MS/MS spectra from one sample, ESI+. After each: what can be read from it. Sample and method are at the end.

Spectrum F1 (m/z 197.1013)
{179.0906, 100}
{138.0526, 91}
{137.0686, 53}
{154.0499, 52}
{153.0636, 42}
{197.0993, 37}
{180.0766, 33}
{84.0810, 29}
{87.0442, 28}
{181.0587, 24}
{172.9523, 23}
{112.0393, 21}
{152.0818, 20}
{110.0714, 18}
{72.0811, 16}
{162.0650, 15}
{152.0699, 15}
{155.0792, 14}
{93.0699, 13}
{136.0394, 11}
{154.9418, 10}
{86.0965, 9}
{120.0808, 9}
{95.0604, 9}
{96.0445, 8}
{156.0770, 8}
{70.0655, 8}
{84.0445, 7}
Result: Ion C6H14N4NaO2+, likely [M+Na]+ of C6H14N4O2; structure open. Elutes at 0.3 min.
Fragment ions: m/z 197.0993 precursor | m/z 179.0906 C6H12N4NaO+ (loss of H2O) | m/z 156.0770 C6H10N3O2+ (loss of H4NNa) | m/z 155.0792 C5H12N2NaO2+ (loss of CH2N2) | m/z 153.0636 C5H10N2NaO2+ (loss of CH4N2) | m/z 138.0526 C5H9NNaO2+ (loss of CH5N3) | m/z 137.0686 C5H10N2NaO+ (loss of CH4N2O) | m/z 112.0393 C5H6NO2+ (loss of CH8N3Na) | m/z 110.0714 C5H8N3+ (loss of CH6NNaO2) | m/z 96.0445 C5H6NO+ | m/z 95.0604 C5H7N2+ | m/z 87.0442 C4H7O2+ | m/z 86.0965 C5H12N+ | m/z 84.0810 C5H10N+ | m/z 84.0445 C4H6NO+ | m/z 72.0811 C4H10N+ | m/z 70.0655 C4H8N+
Chance of each structure for C6H14N4O2 [M+Na]+: Arginine, NC(N)=NCCCC(N)C(=O)O (0.11) | other (0.89)

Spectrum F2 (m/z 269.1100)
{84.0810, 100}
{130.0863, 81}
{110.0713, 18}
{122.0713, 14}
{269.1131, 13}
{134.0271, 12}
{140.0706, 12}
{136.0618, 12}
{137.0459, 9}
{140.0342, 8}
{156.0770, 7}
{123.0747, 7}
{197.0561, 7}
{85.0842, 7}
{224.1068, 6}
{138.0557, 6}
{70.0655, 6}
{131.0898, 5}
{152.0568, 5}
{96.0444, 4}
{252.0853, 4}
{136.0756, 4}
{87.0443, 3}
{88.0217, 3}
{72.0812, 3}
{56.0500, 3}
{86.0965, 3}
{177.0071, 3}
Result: Ion C10H18N2NaO5+, likely [M+Na]+ of C10H18N2O5; structure open. Likely class: Carboxylic acids and derivatives. This ion alone may not settle the call. Elutes at 0.3 min.
Fragment ions: m/z 269.1131 precursor | m/z 140.0706 C7H10NO2+ | m/z 140.0342 C6H6NO3+ | m/z 138.0557 C7H8NO2+ | m/z 130.0863 C6H12NO2+ | m/z 84.0810 C5H10N+ | m/z 70.0655 C4H8N+

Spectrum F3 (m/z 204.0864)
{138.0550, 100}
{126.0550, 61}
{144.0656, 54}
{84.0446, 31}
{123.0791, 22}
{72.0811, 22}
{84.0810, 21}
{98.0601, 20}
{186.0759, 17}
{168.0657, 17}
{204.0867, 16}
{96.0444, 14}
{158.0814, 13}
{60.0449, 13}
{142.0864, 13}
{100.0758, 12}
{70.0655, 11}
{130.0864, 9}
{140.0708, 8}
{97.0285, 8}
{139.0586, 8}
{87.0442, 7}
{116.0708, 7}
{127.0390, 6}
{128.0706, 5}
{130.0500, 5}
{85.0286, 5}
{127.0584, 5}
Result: Composition C8H14NO5+; not identified further. Likely class: Organooxygen compounds. May be an in-source fragment. Elutes at 0.3 min.
Fragment ions: m/z 204.0867 precursor | m/z 186.0759 C8H12NO4+ (loss of H2O) | m/z 168.0657 C8H10NO3+ (loss of 2 H2O) | m/z 158.0814 C7H12NO3+ (loss of CH2O2) | m/z 144.0656 C6H10NO3+ (loss of C2H4O2) | m/z 142.0864 C7H12NO2+ (loss of CH2O3) | m/z 140.0708 C7H10NO2+ (loss of CH2O2 + H2O) | m/z 138.0550 C7H8NO2+ (loss of CH6O3) | m/z 130.0864 C6H12NO2+ (loss of C2H2O3) | m/z 130.0500 C5H8NO3+ (loss of C3H6O2) | m/z 128.0706 C6H10NO2+ (loss of C2H4O3) | m/z 127.0390 C6H7O3+ (loss of C2H7NO2) | m/z 126.0550 C6H8NO2+ (loss of C2H6O3) | m/z 116.0708 C5H10NO2+ (loss of C3H4O3) | m/z 100.0758 C5H10NO+ | m/z 98.0601 C5H8NO+ | m/z 97.0285 C5H5O2+ | m/z 96.0444 C5H6NO+ | m/z 87.0442 C4H7O2+ | m/z 85.0286 C4H5O2+ | m/z 84.0810 C5H10N+ | m/z 84.0446 C4H6NO+ | m/z 72.0811 C4H10N+ | m/z 70.0655 C4H8N+ | m/z 60.0449 C2H6NO+

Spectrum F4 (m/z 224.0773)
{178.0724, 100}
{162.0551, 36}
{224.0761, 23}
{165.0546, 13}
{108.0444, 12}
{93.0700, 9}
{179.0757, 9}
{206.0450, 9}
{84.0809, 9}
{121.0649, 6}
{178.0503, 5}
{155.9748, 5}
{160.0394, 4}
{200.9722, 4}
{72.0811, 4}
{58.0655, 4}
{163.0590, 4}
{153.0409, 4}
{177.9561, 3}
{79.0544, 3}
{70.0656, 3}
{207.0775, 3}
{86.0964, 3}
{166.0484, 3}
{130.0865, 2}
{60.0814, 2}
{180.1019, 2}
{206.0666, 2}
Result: Ion C8H10N5O3+, likely [M+H]+ of C8H9N5O3; structure open. Elutes at 0.5 min.
Fragment ions: m/z 224.0761 precursor | m/z 178.0724 C7H8N5O+ (loss of CH2O2) | m/z 108.0444 C6H6NO+ | m/z 84.0809 C5H10N+
Chance of each structure for C8H9N5O3 [M+H]+: 2-[(6-oxo-1,7-dihydropurin-2-yl)amino]propanoic acid, CC(Nc1nc2nc[nH]c2c(=O)[nH]1)C(=O)O (0.26) | other (0.74)

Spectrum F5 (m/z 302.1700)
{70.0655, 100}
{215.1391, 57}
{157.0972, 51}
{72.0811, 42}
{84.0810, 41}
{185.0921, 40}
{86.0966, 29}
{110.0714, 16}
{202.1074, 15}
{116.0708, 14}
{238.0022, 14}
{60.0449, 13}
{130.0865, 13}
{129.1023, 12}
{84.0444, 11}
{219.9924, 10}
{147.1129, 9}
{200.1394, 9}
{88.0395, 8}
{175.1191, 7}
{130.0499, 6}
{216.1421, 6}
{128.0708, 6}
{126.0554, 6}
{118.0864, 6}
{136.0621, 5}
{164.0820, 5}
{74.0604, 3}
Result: Ion C13H24N3O5+, likely [M+H]+ of C13H23N3O5; structure open. Likely class: Carboxylic acids and derivatives. Elutes at 0.5 min.
Fragment ions: m/z 215.1391 C10H19N2O3+ (loss of C3H5NO2) | m/z 202.1074 C9H16NO4+ | m/z 200.1394 C9H18N3O2+ | m/z 185.0921 C8H13N2O3+ | m/z 164.0820 C8H10N3O+ | m/z 157.0972 C7H13N2O2+ | m/z 147.1129 C6H15N2O2+ | m/z 130.0865 C6H12NO2+ | m/z 130.0499 C5H8NO3+ | m/z 129.1023 C6H13N2O+ | m/z 128.0708 C6H10NO2+ | m/z 126.0554 C6H8NO2+ | m/z 118.0864 C5H12NO2+ | m/z 116.0708 C5H10NO2+ | m/z 110.0714 C5H8N3+ | m/z 88.0395 C3H6NO2+ | m/z 86.0966 C5H12N+ | m/z 84.0810 C5H10N+ | m/z 84.0444 C4H6NO+ | m/z 72.0811 C4H10N+ | m/z 70.0655 C4H8N+ | m/z 60.0449 C2H6NO+
Chance of each structure for C13H23N3O5 [M+H]+: Ser-Pro-Val, CC(C)C(NC(=O)C1CCCN1C(=O)C(N)CO)C(=O)O (0.15) | Ser-Val-Pro, CC(C)C(NC(=O)C(N)CO)C(=O)N1CCCC1C(=O)O (0.10) | Pro-Ser-Val, CC(C)C(NC(=O)C(CO)NC(=O)C1CCCN1)C(=O)O (0.07) | other (0.68)

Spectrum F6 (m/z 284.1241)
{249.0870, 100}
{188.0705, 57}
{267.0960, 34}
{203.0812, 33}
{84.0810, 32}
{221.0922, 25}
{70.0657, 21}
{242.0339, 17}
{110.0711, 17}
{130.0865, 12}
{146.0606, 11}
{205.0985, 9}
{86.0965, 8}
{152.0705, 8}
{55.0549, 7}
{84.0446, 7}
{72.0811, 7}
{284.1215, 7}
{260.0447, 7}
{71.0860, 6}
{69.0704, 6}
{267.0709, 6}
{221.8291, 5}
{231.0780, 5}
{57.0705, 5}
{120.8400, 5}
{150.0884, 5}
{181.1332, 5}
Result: Tentative composition C12H18N3O5+. Elutes at 0.8 min.
Fragment ions: m/z 284.1215 precursor | m/z 267.0960 C12H15N2O5+ (loss of NH3) | m/z 249.0870 C12H13N2O4+ (loss of H2O + NH3) | m/z 231.0780 C12H11N2O3+ (loss of 2 H2O + NH3) | m/z 221.0922 C11H13N2O3+ (loss of CH5NO2) | m/z 205.0985 C11H13N2O2+ (loss of CH5NO3) | m/z 203.0812 C11H11N2O2+ (loss of CH7NO3) | m/z 188.0705 C11H10NO2+ (loss of CH8N2O3) | m/z 181.1332 C10H17N2O+ | m/z 152.0705 C8H10NO2+ | m/z 146.0606 C9H8NO+ | m/z 130.0865 C6H12NO2+ | m/z 110.0711 C5H8N3+ | m/z 86.0965 C5H12N+ | m/z 84.0810 C5H10N+ | m/z 84.0446 C4H6NO+ | m/z 72.0811 C4H10N+ | m/z 71.0860 C5H11+ | m/z 70.0657 C4H8N+ | m/z 69.0704 C5H9+ | m/z 57.0705 C4H9+ | m/z 55.0549 C4H7+

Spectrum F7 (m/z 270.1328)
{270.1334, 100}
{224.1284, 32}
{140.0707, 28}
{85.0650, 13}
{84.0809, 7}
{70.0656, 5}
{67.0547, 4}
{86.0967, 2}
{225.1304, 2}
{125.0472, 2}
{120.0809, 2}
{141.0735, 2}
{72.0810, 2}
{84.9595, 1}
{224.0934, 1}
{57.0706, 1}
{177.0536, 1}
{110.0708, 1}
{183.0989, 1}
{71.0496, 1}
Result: Ion C13H20NO5+, likely [M+H]+ of C13H19NO5; structure open. Elutes at 1.0 min.
Fragment ions: m/z 270.1334 precursor | m/z 224.1284 C12H18NO3+ (loss of CH2O2) | m/z 140.0707 C7H10NO2+ | m/z 120.0809 C8H10N+ | m/z 86.0967 C5H12N+ | m/z 85.0650 C5H9O+ | m/z 84.0809 C5H10N+ | m/z 72.0810 C4H10N+ | m/z 70.0656 C4H8N+ | m/z 67.0547 C5H7+

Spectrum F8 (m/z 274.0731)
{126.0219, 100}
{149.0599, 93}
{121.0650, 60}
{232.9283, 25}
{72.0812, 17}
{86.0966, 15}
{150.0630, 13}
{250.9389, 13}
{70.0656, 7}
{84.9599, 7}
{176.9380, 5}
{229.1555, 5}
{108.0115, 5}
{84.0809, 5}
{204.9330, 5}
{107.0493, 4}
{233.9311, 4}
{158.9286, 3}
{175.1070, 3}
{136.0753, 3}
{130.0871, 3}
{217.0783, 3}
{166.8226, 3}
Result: Ion C11H16NO5S+, likely [M+H]+ of C11H15NO5S; structure open. Likely class: Fatty Acyls. Elutes at 1.2 min.
Fragment ions: m/z 149.0599 C9H9O2+ | m/z 126.0219 C2H8NO3S+ | m/z 121.0650 C8H9O+ | m/z 108.0115 C2H6NO2S+ | m/z 86.0966 C5H12N+ | m/z 84.0809 C5H10N+ | m/z 72.0812 C4H10N+ | m/z 70.0656 C4H8N+
Chance of each structure for C11H15NO5S [M+H]+: O=C(CCc1cccc(O)c1)NCCS(=O)(=O)O (in silico) (0.19) | other (0.81)

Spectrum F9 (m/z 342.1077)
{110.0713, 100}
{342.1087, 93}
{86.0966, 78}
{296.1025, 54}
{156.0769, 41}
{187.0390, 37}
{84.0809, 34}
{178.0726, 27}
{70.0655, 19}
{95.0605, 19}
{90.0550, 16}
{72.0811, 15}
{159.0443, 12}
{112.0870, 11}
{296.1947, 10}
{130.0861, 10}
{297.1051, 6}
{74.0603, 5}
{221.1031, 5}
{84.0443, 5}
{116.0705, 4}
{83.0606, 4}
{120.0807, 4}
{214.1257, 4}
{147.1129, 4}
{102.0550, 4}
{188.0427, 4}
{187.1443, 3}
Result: Ion C17H16N3O5+, likely [M+H]+ of C17H15N3O5; structure open. Elutes at 1.6 min.
Fragment ions: m/z 342.1087 precursor | m/z 296.1025 C16H14N3O3+ (loss of CH2O2) | m/z 187.0390 C11H7O3+ | m/z 178.0726 C9H10N2O2+• | m/z 159.0443 C10H7O2+ | m/z 156.0769 C6H10N3O2+ | m/z 120.0807 C8H10N+ | m/z 116.0705 C5H10NO2+ | m/z 112.0870 C5H10N3+ | m/z 110.0713 C5H8N3+ | m/z 95.0605 C5H7N2+ | m/z 90.0550 C3H8NO2+ | m/z 84.0809 C5H10N+ | m/z 84.0443 C4H6NO+ | m/z 83.0606 C4H7N2+ | m/z 74.0603 C3H8NO+ | m/z 70.0655 C4H8N+

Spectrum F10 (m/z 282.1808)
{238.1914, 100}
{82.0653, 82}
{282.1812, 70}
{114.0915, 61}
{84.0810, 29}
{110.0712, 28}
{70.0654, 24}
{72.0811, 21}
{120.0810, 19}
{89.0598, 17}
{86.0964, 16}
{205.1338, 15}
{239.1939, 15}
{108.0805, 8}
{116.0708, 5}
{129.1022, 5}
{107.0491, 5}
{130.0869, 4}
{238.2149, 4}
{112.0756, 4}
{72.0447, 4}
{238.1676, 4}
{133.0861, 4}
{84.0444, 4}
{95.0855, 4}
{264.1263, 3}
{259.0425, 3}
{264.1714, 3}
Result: Formula C14H23N3O3 ([M+H]+), rings plus double bonds: 5. No structure assigned. Elutes at 1.6 min.
Fragment ions: m/z 282.1812 precursor | m/z 238.1914 C13H24N3O+ (loss of CO2) | m/z 205.1338 C12H17N2O+ (loss of C2H7NO2) | m/z 130.0869 C6H12NO2+ | m/z 129.1022 C6H13N2O+ | m/z 120.0810 C8H10N+ | m/z 116.0708 C5H10NO2+ | m/z 114.0915 C6H12NO+ | m/z 110.0712 C5H8N3+ | m/z 108.0805 C7H10N+ | m/z 107.0491 C7H7O+ | m/z 86.0964 C5H12N+ | m/z 84.0810 C5H10N+ | m/z 84.0444 C4H6NO+ | m/z 82.0653 C5H8N+ | m/z 72.0811 C4H10N+ | m/z 72.0447 C3H6NO+ | m/z 70.0654 C4H8N+

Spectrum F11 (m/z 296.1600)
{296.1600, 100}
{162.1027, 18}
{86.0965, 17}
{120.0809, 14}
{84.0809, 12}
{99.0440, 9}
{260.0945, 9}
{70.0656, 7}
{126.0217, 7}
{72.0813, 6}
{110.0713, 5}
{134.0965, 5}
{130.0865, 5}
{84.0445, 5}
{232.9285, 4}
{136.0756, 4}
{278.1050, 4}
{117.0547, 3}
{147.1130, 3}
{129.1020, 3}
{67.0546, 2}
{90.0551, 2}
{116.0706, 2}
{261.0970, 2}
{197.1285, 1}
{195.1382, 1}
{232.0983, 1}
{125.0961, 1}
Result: Ion C14H22N3O4+; neutral C14H21N3O4, RDBE 6; structure open. Elutes at 2.0 min.
Fragment ions: m/z 296.1600 precursor | m/z 232.0983 C13H14NO3+ (loss of CH8N2O) | m/z 197.1285 C10H17N2O2+ (loss of C4H5NO2) | m/z 195.1382 C12H19O2+ | m/z 162.1027 C9H12N3+ | m/z 147.1130 C6H15N2O2+ | m/z 136.0756 C8H10NO+ | m/z 134.0965 C9H12N+ | m/z 130.0865 C6H12NO2+ | m/z 129.1020 C6H13N2O+ | m/z 125.0961 C8H13O+ | m/z 120.0809 C8H10N+ | m/z 117.0547 C5H9O3+ | m/z 116.0706 C5H10NO2+ | m/z 110.0713 C5H8N3+ | m/z 99.0440 C5H7O2+ | m/z 90.0551 C3H8NO2+ | m/z 86.0965 C5H12N+ | m/z 84.0809 C5H10N+ | m/z 84.0445 C4H6NO+ | m/z 72.0813 C4H10N+ | m/z 70.0656 C4H8N+ | m/z 67.0546 C5H7+

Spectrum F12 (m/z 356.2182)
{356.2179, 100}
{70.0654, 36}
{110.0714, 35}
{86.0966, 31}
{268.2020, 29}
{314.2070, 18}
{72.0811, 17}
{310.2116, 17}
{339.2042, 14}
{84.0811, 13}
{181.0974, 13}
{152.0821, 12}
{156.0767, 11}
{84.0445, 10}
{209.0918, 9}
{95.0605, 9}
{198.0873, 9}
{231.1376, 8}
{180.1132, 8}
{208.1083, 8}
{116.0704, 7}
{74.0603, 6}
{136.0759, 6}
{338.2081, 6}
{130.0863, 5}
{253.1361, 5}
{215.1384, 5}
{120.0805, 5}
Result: Tentative composition C17H30N3O5+. Elutes at 2.0 min.
Fragment ions: m/z 356.2179 precursor | m/z 338.2081 C17H28N3O4+ (loss of H2O) | m/z 314.2070 C15H28N3O4+ (loss of C2H2O) | m/z 310.2116 C16H28N3O3+ (loss of CH2O2) | m/z 268.2020 C14H26N3O2+ (loss of C3H4O3) | m/z 231.1376 C15H19O2+ | m/z 215.1384 C10H19N2O3+ | m/z 209.0918 C10H13N2O3+ | m/z 208.1083 C10H14N3O2+ | m/z 198.0873 C8H12N3O3+ | m/z 181.0974 C9H13N2O2+ | m/z 180.1132 C9H14N3O+ | m/z 156.0767 C6H10N3O2+ | m/z 152.0821 C7H10N3O+ | m/z 136.0759 C8H10NO+ | m/z 130.0863 C6H12NO2+ | m/z 120.0805 C8H10N+ | m/z 116.0704 C5H10NO2+ | m/z 110.0714 C5H8N3+ | m/z 95.0605 C5H7N2+ | m/z 86.0966 C5H12N+ | m/z 84.0811 C5H10N+ | m/z 84.0445 C4H6NO+ | m/z 74.0603 C3H8NO+ | m/z 72.0811 C4H10N+ | m/z 70.0654 C4H8N+

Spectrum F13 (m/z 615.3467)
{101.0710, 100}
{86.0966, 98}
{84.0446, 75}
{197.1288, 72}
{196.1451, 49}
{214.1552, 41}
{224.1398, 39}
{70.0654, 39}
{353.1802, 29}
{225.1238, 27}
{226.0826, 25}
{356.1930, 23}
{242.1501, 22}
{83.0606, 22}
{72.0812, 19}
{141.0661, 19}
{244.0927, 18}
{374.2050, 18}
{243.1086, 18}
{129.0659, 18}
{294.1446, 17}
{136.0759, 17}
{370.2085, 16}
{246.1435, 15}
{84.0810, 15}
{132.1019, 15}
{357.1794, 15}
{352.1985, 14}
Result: Ion C26H47N8O9+, likely [M+H]+ of C26H46N8O9; structure open. Elutes at 2.1 min.
Fragment ions: m/z 357.1794 C17H27NO7+• | m/z 244.0927 C9H14N3O5+ | m/z 242.1501 C11H20N3O3+ | m/z 225.1238 C11H17N2O3+ | m/z 224.1398 C11H18N3O2+ | m/z 214.1552 C10H20N3O2+ | m/z 197.1288 C10H17N2O2+ | m/z 196.1451 C10H18N3O+ | m/z 141.0661 C6H9N2O2+ | m/z 136.0759 C8H10NO+ | m/z 132.1019 C6H14NO2+ | m/z 129.0659 C5H9N2O2+ | m/z 101.0710 C4H9N2O+ | m/z 86.0966 C5H12N+ | m/z 84.0810 C5H10N+ | m/z 84.0446 C4H6NO+ | m/z 83.0606 C4H7N2+ | m/z 72.0812 C4H10N+ | m/z 70.0654 C4H8N+

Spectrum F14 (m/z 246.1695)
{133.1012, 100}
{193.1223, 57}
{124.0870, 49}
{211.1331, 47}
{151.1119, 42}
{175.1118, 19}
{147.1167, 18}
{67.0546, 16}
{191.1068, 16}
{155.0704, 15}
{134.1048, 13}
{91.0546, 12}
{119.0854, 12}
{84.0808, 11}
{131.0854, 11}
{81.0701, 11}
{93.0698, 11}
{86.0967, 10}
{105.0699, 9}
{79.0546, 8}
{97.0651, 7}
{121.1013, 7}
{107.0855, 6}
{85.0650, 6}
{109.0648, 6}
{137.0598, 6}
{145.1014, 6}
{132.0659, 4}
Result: Ion C12H24NO4+, likely [M+NH4]+ of C12H20O4; structure open. Elutes at 2.1 min.
Fragment ions: m/z 211.1331 C12H19O3+ (loss of H2O + NH3) | m/z 193.1223 C12H17O2+ (loss of 2 H2O + NH3) | m/z 175.1118 C12H15O+ (loss of H9NO3) | m/z 151.1119 C10H15O+ (loss of C2H9NO3) | m/z 147.1167 C11H15+ (loss of CH9NO4) | m/z 145.1014 C11H13+ | m/z 133.1012 C10H13+ | m/z 131.0854 C10H11+ | m/z 121.1013 C9H13+ | m/z 119.0854 C9H11+ | m/z 109.0648 C7H9O+ | m/z 107.0855 C8H11+ | m/z 105.0699 C8H9+ | m/z 97.0651 C6H9O+ | m/z 93.0698 C7H9+ | m/z 91.0546 C7H7+ | m/z 85.0650 C5H9O+ | m/z 81.0701 C6H9+ | m/z 79.0546 C6H7+ | m/z 67.0546 C5H7+
Chance of each structure for C12H20O4 [M+NH4]+: 11-hydroxy-9,10-dihydrojasmonic acid, CC(O)CCCC1C(=O)CCC1CC(=O)O (0.19) | 12-hydroxy-9,10-dihydrojasmonic acid, O=C(O)CC1CCC(=O)C1CCCCCO (0.03) | other (0.78)

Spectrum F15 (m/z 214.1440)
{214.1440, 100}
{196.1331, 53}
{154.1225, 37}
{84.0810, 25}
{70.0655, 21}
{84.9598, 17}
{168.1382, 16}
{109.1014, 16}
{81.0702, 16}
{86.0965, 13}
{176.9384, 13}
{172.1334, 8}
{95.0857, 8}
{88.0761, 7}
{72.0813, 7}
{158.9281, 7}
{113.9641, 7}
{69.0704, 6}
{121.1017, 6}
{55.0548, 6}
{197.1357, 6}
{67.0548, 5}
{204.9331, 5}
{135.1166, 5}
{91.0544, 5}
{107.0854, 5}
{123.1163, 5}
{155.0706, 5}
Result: Ion C11H20NO3+, likely [M+H]+ of C11H19NO3; structure open. Elutes at 2.2 min.
Fragment ions: m/z 214.1440 precursor | m/z 196.1331 C11H18NO2+ (loss of H2O) | m/z 172.1334 C9H18NO2+ (loss of C2H2O) | m/z 168.1382 C10H18NO+ (loss of CH2O2) | m/z 155.0706 C8H11O3+ (loss of C3H9N) | m/z 154.1225 C9H16NO+ (loss of C2H4O2) | m/z 135.1166 C10H15+ (loss of CH5NO3) | m/z 123.1163 C9H15+ (loss of C2H5NO3) | m/z 121.1017 C9H13+ (loss of C2H7NO3) | m/z 109.1014 C8H13+ | m/z 107.0854 C8H11+ | m/z 95.0857 C7H11+ | m/z 91.0544 C7H7+ | m/z 88.0761 C4H10NO+ | m/z 86.0965 C5H12N+ | m/z 84.0810 C5H10N+ | m/z 81.0702 C6H9+ | m/z 72.0813 C4H10N+ | m/z 70.0655 C4H8N+ | m/z 69.0704 C5H9+ | m/z 67.0548 C5H7+ | m/z 55.0548 C4H7+

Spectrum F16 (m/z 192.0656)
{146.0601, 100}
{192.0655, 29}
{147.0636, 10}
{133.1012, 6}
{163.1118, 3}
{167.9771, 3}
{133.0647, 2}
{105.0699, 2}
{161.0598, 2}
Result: Ion C10H10NO3+, likely [M+H]+ of C10H9NO3; structure open. Elutes at 2.2 min.
Fragment ions: m/z 192.0655 precursor | m/z 146.0601 C9H8NO+ (loss of CH2O2)
Chance of each structure for C10H9NO3 [M+H]+: 5-hydroxyindole-3-acetic acid, O=C(O)Cc1c[nH]c2ccc(O)cc12 (0.43) | (2-oxo-2,3-dihydro-1H-indol-3-yl)acetic acid, O=C(O)CC1C(O)=Nc2ccccc21 (0.12) | other (0.45)

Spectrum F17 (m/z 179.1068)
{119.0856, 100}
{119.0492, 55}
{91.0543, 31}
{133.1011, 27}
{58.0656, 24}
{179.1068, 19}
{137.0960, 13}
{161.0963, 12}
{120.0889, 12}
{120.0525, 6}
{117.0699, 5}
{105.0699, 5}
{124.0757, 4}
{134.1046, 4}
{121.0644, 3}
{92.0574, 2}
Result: Composition C11H15O2+; not identified further. Elutes at 2.3 min.
Fragment ions: m/z 179.1068 precursor | m/z 161.0963 C11H13O+ (loss of H2O) | m/z 137.0960 C9H13O+ (loss of C2H2O) | m/z 133.1011 C10H13+ (loss of CH2O2) | m/z 119.0856 C9H11+ (loss of C2H4O2) | m/z 119.0492 C8H7O+ (loss of C3H8O) | m/z 117.0699 C9H9+ (loss of C2H6O2) | m/z 105.0699 C8H9+ (loss of C3H6O2) | m/z 91.0543 C7H7+ (loss of C4H8O2)

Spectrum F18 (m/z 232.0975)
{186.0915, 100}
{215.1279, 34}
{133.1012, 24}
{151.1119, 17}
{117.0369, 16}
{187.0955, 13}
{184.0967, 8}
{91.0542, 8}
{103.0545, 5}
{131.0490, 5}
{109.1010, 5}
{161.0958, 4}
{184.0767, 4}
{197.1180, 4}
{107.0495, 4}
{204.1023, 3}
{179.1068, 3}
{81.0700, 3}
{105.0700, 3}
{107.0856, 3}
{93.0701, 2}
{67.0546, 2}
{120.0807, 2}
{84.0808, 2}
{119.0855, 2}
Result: Composition C13H14NO3+; not identified further. Likely class: Carboxylic acids and derivatives. Elutes at 2.5 min.
Fragment ions: m/z 186.0915 C12H12NO+ (loss of CH2O2) | m/z 184.0767 C12H10NO+ (loss of CH4O2) | m/z 161.0958 C11H13O+ (loss of C2HNO2) | m/z 133.1012 C10H13+ (loss of C3HNO3) | m/z 131.0490 C9H7O+ | m/z 103.0545 C8H7+ | m/z 91.0542 C7H7+
Chance of each structure for C13H13NO3 [M+H]+: 2-(furan-2-ylamino)-3-phenylpropanoic acid, O=C(O)C(Cc1ccccc1)Nc1ccco1 (0.08) | O=C(O)C(Cc1ccccc1)N1CC=CC1=O (in silico) (0.04) | other (0.88)

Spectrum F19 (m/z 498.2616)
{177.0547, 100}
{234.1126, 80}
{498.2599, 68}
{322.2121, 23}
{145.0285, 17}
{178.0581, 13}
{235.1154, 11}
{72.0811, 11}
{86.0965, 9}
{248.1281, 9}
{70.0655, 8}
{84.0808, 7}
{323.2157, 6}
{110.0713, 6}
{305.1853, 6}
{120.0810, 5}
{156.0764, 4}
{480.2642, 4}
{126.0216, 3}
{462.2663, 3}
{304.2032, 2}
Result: Ion C27H36N3O6+, likely [M+H]+ of C27H35N3O6; structure open. Likely class: Cinnamic acids and derivatives. Elutes at 2.6 min.
Fragment ions: m/z 498.2599 precursor | m/z 322.2121 C17H28N3O3+ | m/z 305.1853 C17H25N2O3+ | m/z 248.1281 C14H18NO3+ | m/z 234.1126 C13H16NO3+ | m/z 177.0547 C10H9O3+ | m/z 145.0285 C9H5O2+ | m/z 120.0810 C8H10N+ | m/z 110.0713 C5H8N3+ | m/z 86.0965 C5H12N+ | m/z 84.0808 C5H10N+ | m/z 72.0811 C4H10N+ | m/z 70.0655 C4H8N+
Chance of each structure for C27H35N3O6 [M+H]+: COc1cc(C=CC(=O)NCCCN(CCCCN)C(=O)C=Cc2ccc(O)c(OC)c2)ccc1O (0.29) | Di-feruloyl-spermidine, COc1cc(C=CC(=O)NCCCCNCCCNC(=O)C=Cc2ccc(O)c(OC)c2)ccc1O (0.17) | COc1cc(C=CC(=O)NCCCCN(CCCN)C(=O)C=Cc2ccc(O)c(OC)c2)ccc1O (0.05) | other (0.49)

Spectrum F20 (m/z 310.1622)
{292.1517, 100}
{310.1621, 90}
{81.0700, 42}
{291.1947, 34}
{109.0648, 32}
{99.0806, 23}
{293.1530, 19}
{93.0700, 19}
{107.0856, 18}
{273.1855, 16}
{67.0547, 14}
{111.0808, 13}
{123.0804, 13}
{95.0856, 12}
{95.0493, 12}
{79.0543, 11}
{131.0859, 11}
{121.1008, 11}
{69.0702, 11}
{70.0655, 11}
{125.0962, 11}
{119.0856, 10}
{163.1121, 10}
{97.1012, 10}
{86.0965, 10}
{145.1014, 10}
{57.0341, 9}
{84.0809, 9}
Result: Ion C14H25NNaO5+, likely [M+Na]+ of C14H25NO5; structure open. This ion alone may not settle the call. Elutes at 2.6 min.
Fragment ions: m/z 310.1621 precursor | m/z 292.1517 C14H23NNaO4+ (loss of H2O) | m/z 163.1121 C11H15O+ | m/z 145.1014 C11H13+ | m/z 131.0859 C10H11+ | m/z 125.0962 C8H13O+ | m/z 123.0804 C8H11O+ | m/z 121.1008 C9H13+ | m/z 119.0856 C9H11+ | m/z 111.0808 C7H11O+ | m/z 109.0648 C7H9O+ | m/z 107.0856 C8H11+ | m/z 99.0806 C6H11O+ | m/z 97.1012 C7H13+ | m/z 95.0856 C7H11+ | m/z 95.0493 C6H7O+ | m/z 93.0700 C7H9+ | m/z 86.0965 C5H12N+ | m/z 84.0809 C5H10N+ | m/z 81.0700 C6H9+ | m/z 79.0543 C6H7+ | m/z 70.0655 C4H8N+ | m/z 69.0702 C5H9+ | m/z 67.0547 C5H7+ | m/z 57.0341 C3H5O+

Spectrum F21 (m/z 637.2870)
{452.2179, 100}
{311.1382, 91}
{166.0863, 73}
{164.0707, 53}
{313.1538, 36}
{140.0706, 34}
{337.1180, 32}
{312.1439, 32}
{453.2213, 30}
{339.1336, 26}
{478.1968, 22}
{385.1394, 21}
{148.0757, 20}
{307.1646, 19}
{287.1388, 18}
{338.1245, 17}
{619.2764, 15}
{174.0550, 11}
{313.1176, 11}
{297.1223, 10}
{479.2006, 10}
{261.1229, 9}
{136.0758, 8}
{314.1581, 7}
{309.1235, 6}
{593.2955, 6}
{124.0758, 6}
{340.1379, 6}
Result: Ion C33H41N4O9+, likely [M+H]+ of C33H40N4O9; structure open. Elutes at 2.6 min.
Fragment ions: m/z 619.2764 C33H39N4O8+ (loss of H2O) | m/z 593.2955 C32H41N4O7+ (loss of CO2) | m/z 478.1968 C26H28N3O6+ | m/z 452.2179 C25H30N3O5+ | m/z 385.1394 C20H21N2O6+ | m/z 339.1336 C19H19N2O4+ | m/z 338.1245 C16H20NO7+ | m/z 337.1180 C19H17N2O4+ | m/z 313.1538 C18H21N2O3+ | m/z 313.1176 C17H17N2O4+ | m/z 311.1382 C18H19N2O3+ | m/z 309.1235 C18H17N2O3+ | m/z 307.1646 C16H23N2O4+ | m/z 297.1223 C17H17N2O3+ | m/z 287.1388 C16H19N2O3+ | m/z 261.1229 C14H17N2O3+ | m/z 174.0550 C10H8NO2+ | m/z 166.0863 C9H12NO2+ | m/z 164.0707 C9H10NO2+ | m/z 148.0757 C9H10NO+ | m/z 140.0706 C7H10NO2+ | m/z 136.0758 C8H10NO+ | m/z 124.0758 C7H10NO+
Chance of each structure for C33H40N4O9 [M+H]+: CC1=C(CCC(=O)O)C(=Cc2[nH]c(CC3NC(=O)C(C(O)CO)=C3C)c(C)c2CCC(=O)O)N=C1C=C1NC(=O)C(C)=C1CCO (in silico) (0.06) | Cc1c(C=O)[nH]c(Cc2[nH]c3c(c2C)C(=O)C(C(=O)O)C3c2[nH]c(CC3NC(=O)C(CO)C3C)c(C)c2CCC(=O)O)c1CCO (in silico) (0.04) | other (0.90)

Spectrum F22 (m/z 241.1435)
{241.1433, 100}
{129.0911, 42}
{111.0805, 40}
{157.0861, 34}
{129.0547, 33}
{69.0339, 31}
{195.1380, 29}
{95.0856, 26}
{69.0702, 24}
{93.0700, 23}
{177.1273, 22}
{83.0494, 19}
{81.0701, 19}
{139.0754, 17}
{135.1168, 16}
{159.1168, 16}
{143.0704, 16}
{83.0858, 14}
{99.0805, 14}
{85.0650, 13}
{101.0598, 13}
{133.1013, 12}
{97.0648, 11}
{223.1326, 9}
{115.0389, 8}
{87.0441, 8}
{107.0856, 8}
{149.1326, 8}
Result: Ion C13H21O4+, likely [M+H]+ of C13H20O4; structure open. Elutes at 2.6 min.
Fragment ions: m/z 241.1433 precursor | m/z 223.1326 C13H19O3+ (loss of H2O) | m/z 195.1380 C12H19O2+ (loss of CH2O2) | m/z 177.1273 C12H17O+ (loss of CH2O2 + H2O) | m/z 159.1168 C12H15+ (loss of CH6O4) | m/z 157.0861 C8H13O3+ (loss of C5H8O) | m/z 149.1326 C11H17+ (loss of C2H4O4) | m/z 143.0704 C7H11O3+ (loss of C6H10O) | m/z 139.0754 C8H11O2+ | m/z 135.1168 C10H15+ | m/z 133.1013 C10H13+ | m/z 129.0911 C7H13O2+ | m/z 129.0547 C6H9O3+ | m/z 115.0389 C5H7O3+ | m/z 111.0805 C7H11O+ | m/z 107.0856 C8H11+ | m/z 101.0598 C5H9O2+ | m/z 99.0805 C6H11O+ | m/z 97.0648 C6H9O+ | m/z 95.0856 C7H11+ | m/z 93.0700 C7H9+ | m/z 87.0441 C4H7O2+ | m/z 85.0650 C5H9O+ | m/z 83.0858 C6H11+ | m/z 83.0494 C5H7O+ | m/z 81.0701 C6H9+ | m/z 69.0702 C5H9+ | m/z 69.0339 C4H5O+

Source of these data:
Species: Mus musculus
Acquired on: Q Exactive
Preparation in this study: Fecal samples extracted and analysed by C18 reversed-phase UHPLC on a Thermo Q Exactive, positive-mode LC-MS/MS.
Sample metadata: method: C18 RP UHPLC, Q Exactive, positive mode; latitude and longitude as deposited: 42.06 N, 87.67 W; treatment: control (no sleep disruption); time: day 4 of sleep disruption; material: feces; strain: C57BL/6N; medium: regular chow diet
Data set: ONR MouseStudy
